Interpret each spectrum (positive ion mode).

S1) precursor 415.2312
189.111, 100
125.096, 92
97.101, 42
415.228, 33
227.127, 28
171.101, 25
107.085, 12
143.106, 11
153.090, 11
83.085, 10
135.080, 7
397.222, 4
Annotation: Ion formula C21H35O8+; adduct and structure open. tR 409 s.
Peaks:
83.085: C6H11+
97.101: C7H13+
107.085: C8H11+
125.096: C8H13O+
135.080: C9H11O+
143.106: C8H15O2+
153.090: C9H13O2+
171.101: C9H15O3+
189.111: C9H17O4+
227.127: C12H19O4+
415.228: precursor

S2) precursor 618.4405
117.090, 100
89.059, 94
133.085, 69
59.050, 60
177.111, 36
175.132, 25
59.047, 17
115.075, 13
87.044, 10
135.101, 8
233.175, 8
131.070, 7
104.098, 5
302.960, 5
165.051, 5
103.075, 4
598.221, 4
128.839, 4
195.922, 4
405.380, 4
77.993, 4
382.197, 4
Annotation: Likely formula C29H60O12 ([M+NH4]+, ion C29H64NO12+). tR 411 s.
Peaks:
59.050: C3H7O+
87.044: C4H7O2+
89.059: C4H9O2+
103.075: C5H11O2+
115.075: C6H11O2+
117.090: C6H13O2+
131.070: C6H11O3+
133.085: C6H13O3+
135.101: C6H15O3+
175.132: C9H19O3+
177.111: C8H17O4+
233.175: C12H25O4+
Structure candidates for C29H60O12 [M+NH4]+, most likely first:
19% CC(CO)OCC(C)OCC(C)OCC(C)OCC(C)OCC(C)OCC(C)OCCOCCOCCOCCO (in silico)
81% not listed

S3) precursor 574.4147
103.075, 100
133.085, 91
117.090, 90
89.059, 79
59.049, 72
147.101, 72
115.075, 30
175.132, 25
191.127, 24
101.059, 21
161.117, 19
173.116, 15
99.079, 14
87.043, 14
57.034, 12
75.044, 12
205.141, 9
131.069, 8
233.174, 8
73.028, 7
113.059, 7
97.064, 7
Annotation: Likely formula C27H56O11 ([M+NH4]+, ion C27H60NO11+). tR 402 s.
Peaks:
57.034: C3H5O+
59.049: C3H7O+
73.028: C3H5O2+
75.044: C3H7O2+
87.043: C4H7O2+
89.059: C4H9O2+
97.064: C6H9O+
99.079: C6H11O+
101.059: C5H9O2+
103.075: C5H11O2+
113.059: C6H9O2+
115.075: C6H11O2+
117.090: C6H13O2+
131.069: C6H11O3+
133.085: C6H13O3+
147.101: C7H15O3+
161.117: C8H17O3+
173.116: C9H17O3+
175.132: C9H19O3+
191.127: C9H19O4+
233.174: C12H25O4+

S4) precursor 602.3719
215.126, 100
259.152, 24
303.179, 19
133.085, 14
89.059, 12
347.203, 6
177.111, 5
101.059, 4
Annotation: Likely formula C27H52O13 ([M+NH4]+, ion C27H56NO13+). tR 363 s.
Peaks:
89.059: C4H9O2+
101.059: C5H9O2+
133.085: C6H13O3+
177.111: C8H17O4+
215.126: C11H19O4+
259.152: C13H23O5+
303.179: C15H27O6+
Structure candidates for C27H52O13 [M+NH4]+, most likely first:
15% O=C(O)CCCCCCCC(=O)OCCOCCOCCOCCOCCOCCOCCOCCOCCO (in silico)
7% O=C(CCCCCCCC(=O)OCCOCCOCCOCCOCCO)OCCOCCOCCOCCO (in silico)
78% not listed

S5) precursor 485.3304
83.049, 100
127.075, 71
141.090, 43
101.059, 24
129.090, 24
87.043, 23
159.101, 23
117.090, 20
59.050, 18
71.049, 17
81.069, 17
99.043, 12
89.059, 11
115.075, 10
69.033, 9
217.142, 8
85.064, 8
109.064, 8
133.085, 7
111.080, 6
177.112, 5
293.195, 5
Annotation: Likely formula C23H48O10 ([M+H]+, ion C23H49O10+). tR 338 s.
Peaks:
59.050: C3H7O+
69.033: C4H5O+
71.049: C4H7O+
81.069: C6H9+
83.049: C5H7O+
85.064: C5H9O+
87.043: C4H7O2+
89.059: C4H9O2+
99.043: C5H7O2+
101.059: C5H9O2+
109.064: C7H9O+
111.080: C7H11O+
115.075: C6H11O2+
117.090: C6H13O2+
127.075: C7H11O2+
129.090: C7H13O2+
133.085: C6H13O3+
141.090: C8H13O2+
159.101: C8H15O3+
177.112: C8H17O4+
217.142: C11H21O4+
293.195: C14H29O6+

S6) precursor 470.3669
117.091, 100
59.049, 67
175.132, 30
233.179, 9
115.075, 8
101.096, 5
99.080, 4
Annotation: Likely formula C23H48O8 ([M+NH4]+, ion C23H52NO8+). tR 390 s.
Peaks:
59.049: C3H7O+
99.080: C6H11O+
101.096: C6H13O+
115.075: C6H11O2+
117.091: C6H13O2+
175.132: C9H19O3+
Structure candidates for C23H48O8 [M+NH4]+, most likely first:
19% CCOCC(C)OCC(C)OCC(C)OCC(C)OCC(C)OCC(C)OCC(C)O
18% CCOC(C)COC(C)COC(C)COC(C)COC(C)COC(C)COC(C)CO
63% not listed

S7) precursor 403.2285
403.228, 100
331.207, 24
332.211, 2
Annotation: Likely formula C18H36O8 ([M+Na]+, ion C18H36NaO8+). Class: Carboxylic acids and derivatives. tR 350 s.
Peaks:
331.207: C15H32NaO6+ (C3H4O2 lost)
403.228: precursor
Structure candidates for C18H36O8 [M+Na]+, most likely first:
39% CCC(C)COCCOCCOCCOCCOCCOCCC(=O)O
21% CCCCCOCCOCCOCCOCCOCCOCCC(=O)O
5% CC(O)COC(C)COC(C)COC(C)COC(C)COCCC(=O)O
35% not listed

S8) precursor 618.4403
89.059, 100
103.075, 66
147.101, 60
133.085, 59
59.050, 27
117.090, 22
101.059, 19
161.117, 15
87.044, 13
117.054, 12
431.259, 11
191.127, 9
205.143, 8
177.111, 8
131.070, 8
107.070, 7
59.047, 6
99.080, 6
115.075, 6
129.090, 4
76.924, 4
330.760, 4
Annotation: Likely formula C29H60O12 ([M+NH4]+, ion C29H64NO12+). tR 404 s.
Peaks:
59.050: C3H7O+
87.044: C4H7O2+
89.059: C4H9O2+
99.080: C6H11O+
101.059: C5H9O2+
103.075: C5H11O2+
107.070: C4H11O3+
115.075: C6H11O2+
117.054: C5H9O3+
117.090: C6H13O2+
129.090: C7H13O2+
131.070: C6H11O3+
133.085: C6H13O3+
147.101: C7H15O3+
161.117: C8H17O3+
177.111: C8H17O4+
191.127: C9H19O4+
205.143: C10H21O4+

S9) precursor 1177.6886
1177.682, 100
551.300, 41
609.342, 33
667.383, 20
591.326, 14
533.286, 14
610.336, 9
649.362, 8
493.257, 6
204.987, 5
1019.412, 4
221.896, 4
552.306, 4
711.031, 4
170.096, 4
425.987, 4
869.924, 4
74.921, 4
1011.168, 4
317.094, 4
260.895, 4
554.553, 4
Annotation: Unknown. tR 403 s.

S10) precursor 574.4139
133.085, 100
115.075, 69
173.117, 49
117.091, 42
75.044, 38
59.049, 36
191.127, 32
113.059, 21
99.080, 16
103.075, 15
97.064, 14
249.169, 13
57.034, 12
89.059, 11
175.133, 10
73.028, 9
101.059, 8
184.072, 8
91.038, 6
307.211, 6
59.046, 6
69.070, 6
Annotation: Likely formula C27H56O11 ([M+NH4]+, ion C27H60NO11+). tR 392 s.
Peaks:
57.034: C3H5O+
59.049: C3H7O+
69.070: C5H9+
73.028: C3H5O2+
75.044: C3H7O2+
89.059: C4H9O2+
91.038: C3H7O3+
97.064: C6H9O+
99.080: C6H11O+
101.059: C5H9O2+
103.075: C5H11O2+
113.059: C6H9O2+
115.075: C6H11O2+
117.091: C6H13O2+
133.085: C6H13O3+
173.117: C9H17O3+
175.133: C9H19O3+
191.127: C9H19O4+
249.169: C12H25O5+
307.211: C15H31O6+

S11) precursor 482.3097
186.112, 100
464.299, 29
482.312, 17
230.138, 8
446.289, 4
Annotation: Ion formula C26H44NO7+; adduct and structure open. tR 379 s.
Peaks:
186.112: C9H16NO3+
230.138: C11H20NO4+
446.289: C26H40NO5+ (2 H2O lost)
464.299: C26H42NO6+ (H2O lost)
482.312: precursor

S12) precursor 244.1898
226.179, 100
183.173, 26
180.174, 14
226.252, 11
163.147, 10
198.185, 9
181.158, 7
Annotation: Likely formula C13H25NO3 ([M+H]+, ion C13H26NO3+). tR 385 s.
Peaks:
163.147: C12H19+ (CH7NO3 lost)
180.174: C12H22N+ (CH2O2 + H2O lost)
181.158: C12H21O+ (CH5NO2 lost)
183.173: C12H23O+ (CH3NO2 lost)
198.185: C12H24NO+ (CH2O2 lost)
226.179: C13H24NO2+ (H2O lost)
Structure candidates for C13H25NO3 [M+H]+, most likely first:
21% 13-amino-13-oxotridecanoic acid, NC(=O)CCCCCCCCCCCC(=O)O (in silico)
79% not listed

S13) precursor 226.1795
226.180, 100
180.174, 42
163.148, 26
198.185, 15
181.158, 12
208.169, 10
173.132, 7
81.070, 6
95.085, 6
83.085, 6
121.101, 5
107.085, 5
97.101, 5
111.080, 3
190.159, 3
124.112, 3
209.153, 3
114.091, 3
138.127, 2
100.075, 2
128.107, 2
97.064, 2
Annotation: Ion formula C13H24NO2+; adduct and structure open. tR 383 s.
Peaks:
81.070: C6H9+
83.085: C6H11+
95.085: C7H11+
97.064: C6H9O+
97.101: C7H13+
100.075: C5H10NO+
107.085: C8H11+
111.080: C7H11O+
114.091: C6H12NO+
121.101: C9H13+
124.112: C8H14N+
128.107: C7H14NO+ (C6H10O lost)
138.127: C9H16N+ (C4H8O2 lost)
163.148: C12H19+ (CH5NO2 lost)
173.132: C13H17+ (2 H2O + NH3 lost)
180.174: C12H22N+ (CH2O2 lost)
181.158: C12H21O+ (CH3NO lost)
190.159: C13H20N+ (2 H2O lost)
198.185: C12H24NO+ (CO lost)
208.169: C13H22NO+ (H2O lost)
209.153: C13H21O2+ (NH3 lost)
226.180: precursor

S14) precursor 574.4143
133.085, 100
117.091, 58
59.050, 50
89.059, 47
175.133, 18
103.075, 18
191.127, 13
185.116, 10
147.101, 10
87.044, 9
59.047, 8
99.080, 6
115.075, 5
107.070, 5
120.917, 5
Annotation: Likely formula C27H56O11 ([M+NH4]+, ion C27H60NO11+). Class: Organooxygen compounds. tR 406 s.
Peaks:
59.050: C3H7O+
87.044: C4H7O2+
89.059: C4H9O2+
99.080: C6H11O+
103.075: C5H11O2+
107.070: C4H11O3+
115.075: C6H11O2+
117.091: C6H13O2+
133.085: C6H13O3+
147.101: C7H15O3+
175.133: C9H19O3+
185.116: C10H17O3+
191.127: C9H19O4+

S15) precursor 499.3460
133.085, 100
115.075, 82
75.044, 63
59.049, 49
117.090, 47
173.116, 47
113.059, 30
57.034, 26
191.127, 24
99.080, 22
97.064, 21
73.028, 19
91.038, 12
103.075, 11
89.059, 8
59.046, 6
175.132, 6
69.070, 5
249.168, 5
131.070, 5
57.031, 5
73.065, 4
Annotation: Ion formula C24H51O10+; adduct and structure open. tR 359 s.
Peaks:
57.034: C3H5O+
59.049: C3H7O+
69.070: C5H9+
73.028: C3H5O2+
73.065: C4H9O+
75.044: C3H7O2+
89.059: C4H9O2+
91.038: C3H7O3+
97.064: C6H9O+
99.080: C6H11O+
103.075: C5H11O2+
113.059: C6H9O2+
115.075: C6H11O2+
117.090: C6H13O2+
131.070: C6H11O3+
133.085: C6H13O3+
173.116: C9H17O3+
175.132: C9H19O3+
191.127: C9H19O4+
249.168: C12H25O5+

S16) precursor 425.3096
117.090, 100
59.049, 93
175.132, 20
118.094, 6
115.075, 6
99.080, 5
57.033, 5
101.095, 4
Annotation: PPG (7), C21H44O8, [M+H]+, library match (level 2). SMILES CC(O)COC(C)COC(C)COC(C)COC(C)COC(C)COC(C)CO. tR 386 s.
Peaks:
57.033: C3H5O+
59.049: C3H7O+
99.080: C6H11O+
101.095: C6H13O+
117.090: C6H13O2+
175.132: C9H19O3+

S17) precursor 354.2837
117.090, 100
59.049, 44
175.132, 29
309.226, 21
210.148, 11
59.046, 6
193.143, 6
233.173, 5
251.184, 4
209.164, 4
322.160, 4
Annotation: Likely formula C17H36O6 ([M+NH4]+, ion C17H40NO6+). tR 299 s.
Peaks:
59.049: C3H7O+
117.090: C6H13O2+
175.132: C9H19O3+
193.143: C9H21O4+
251.184: C12H27O5+
309.226: C15H33O6+ (C2H7N lost)
Structure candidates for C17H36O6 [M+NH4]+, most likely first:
19% CCOCC(C)OCC(C)OCC(C)OCC(C)OCC(C)O
14% CCOC(C)COC(C)COC(C)COC(C)COC(C)CO
67% not listed

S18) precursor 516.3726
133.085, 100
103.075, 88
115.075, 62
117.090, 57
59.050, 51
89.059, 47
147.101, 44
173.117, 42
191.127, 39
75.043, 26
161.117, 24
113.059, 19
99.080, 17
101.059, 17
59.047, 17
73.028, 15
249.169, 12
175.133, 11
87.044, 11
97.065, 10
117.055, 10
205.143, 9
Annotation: Likely formula C24H50O10 ([M+NH4]+, ion C24H54NO10+). tR 358 s.
Peaks:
59.050: C3H7O+
73.028: C3H5O2+
75.043: C3H7O2+
87.044: C4H7O2+
89.059: C4H9O2+
97.065: C6H9O+
99.080: C6H11O+
101.059: C5H9O2+
103.075: C5H11O2+
113.059: C6H9O2+
115.075: C6H11O2+
117.055: C5H9O3+
117.090: C6H13O2+
133.085: C6H13O3+
147.101: C7H15O3+
161.117: C8H17O3+
173.117: C9H17O3+
175.133: C9H19O3+
191.127: C9H19O4+
205.143: C10H21O4+
249.169: C12H25O5+

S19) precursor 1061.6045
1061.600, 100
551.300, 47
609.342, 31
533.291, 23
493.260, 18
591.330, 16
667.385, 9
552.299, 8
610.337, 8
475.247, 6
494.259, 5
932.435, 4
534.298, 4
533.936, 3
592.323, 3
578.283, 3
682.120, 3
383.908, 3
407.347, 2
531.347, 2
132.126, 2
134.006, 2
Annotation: Not annotated. tR 368 s.

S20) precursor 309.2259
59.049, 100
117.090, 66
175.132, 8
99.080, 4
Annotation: Ion formula C15H33O6+; adduct and structure open. tR 300 s.
Peaks:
59.049: C3H7O+
99.080: C6H11O+
117.090: C6H13O2+
175.132: C9H19O3+

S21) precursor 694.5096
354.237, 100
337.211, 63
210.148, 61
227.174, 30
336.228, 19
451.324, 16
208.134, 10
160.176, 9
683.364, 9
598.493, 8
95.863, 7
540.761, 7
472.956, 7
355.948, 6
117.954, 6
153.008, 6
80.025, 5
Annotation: No annotation. tR 407 s.

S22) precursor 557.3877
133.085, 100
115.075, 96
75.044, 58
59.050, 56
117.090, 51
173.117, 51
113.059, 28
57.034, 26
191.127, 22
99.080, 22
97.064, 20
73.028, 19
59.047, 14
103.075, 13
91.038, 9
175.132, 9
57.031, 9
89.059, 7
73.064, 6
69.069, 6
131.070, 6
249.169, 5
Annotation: Ion formula C27H57O11+; adduct and structure open. tR 396 s.
Peaks:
57.034: C3H5O+
59.050: C3H7O+
69.069: C5H9+
73.028: C3H5O2+
73.064: C4H9O+
75.044: C3H7O2+
89.059: C4H9O2+
91.038: C3H7O3+
97.064: C6H9O+
99.080: C6H11O+
103.075: C5H11O2+
113.059: C6H9O2+
115.075: C6H11O2+
117.090: C6H13O2+
131.070: C6H11O3+
133.085: C6H13O3+
173.117: C9H17O3+
175.132: C9H19O3+
191.127: C9H19O4+
249.169: C12H25O5+

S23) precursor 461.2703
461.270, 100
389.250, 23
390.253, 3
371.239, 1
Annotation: Likely formula C21H42O9 ([M+Na]+, ion C21H42NaO9+). tR 391 s.
Peaks:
371.239: C18H36NaO6+ (C3H6O3 lost)
389.250: C18H38NaO7+ (C3H4O2 lost)
461.270: precursor
Structure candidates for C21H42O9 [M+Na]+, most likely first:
49% CCCCCCOCCOCCOCCOCCOCCOCCOCCC(=O)O
4% CC(O)COC(C)COC(C)COC(C)COC(C)COC(C)COCCC(=O)O
4% CC(O)COC(C)COC(C)COC(C)COC(C)COC(C)COC(C)C(=O)O (in silico)
43% not listed

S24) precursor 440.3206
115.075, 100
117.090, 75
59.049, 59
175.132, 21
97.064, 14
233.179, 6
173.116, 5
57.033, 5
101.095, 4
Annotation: Likely formula C21H42O8 ([M+NH4]+, ion C21H46NO8+). tR 402 s.
Peaks:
57.033: C3H5O+
59.049: C3H7O+
97.064: C6H9O+
101.095: C6H13O+
115.075: C6H11O2+
117.090: C6H13O2+
173.116: C9H17O3+
175.132: C9H19O3+
Structure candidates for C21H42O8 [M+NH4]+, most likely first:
10% CC(O)COC(C)COC(C)COC(C)COC(C)COC(C)COCC1CO1 (in silico)
3% CC(=O)COC(C)COC(C)COC(C)COC(C)COC(C)COC(C)CO (in silico)
87% not listed

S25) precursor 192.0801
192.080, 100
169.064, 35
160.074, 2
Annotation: No confident match or formula. tR 330 s.

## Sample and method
Source given for the study: environmental samples
Instrument: LTQ Orbitrap Elite
Material: sea spray aerosol on filter
Data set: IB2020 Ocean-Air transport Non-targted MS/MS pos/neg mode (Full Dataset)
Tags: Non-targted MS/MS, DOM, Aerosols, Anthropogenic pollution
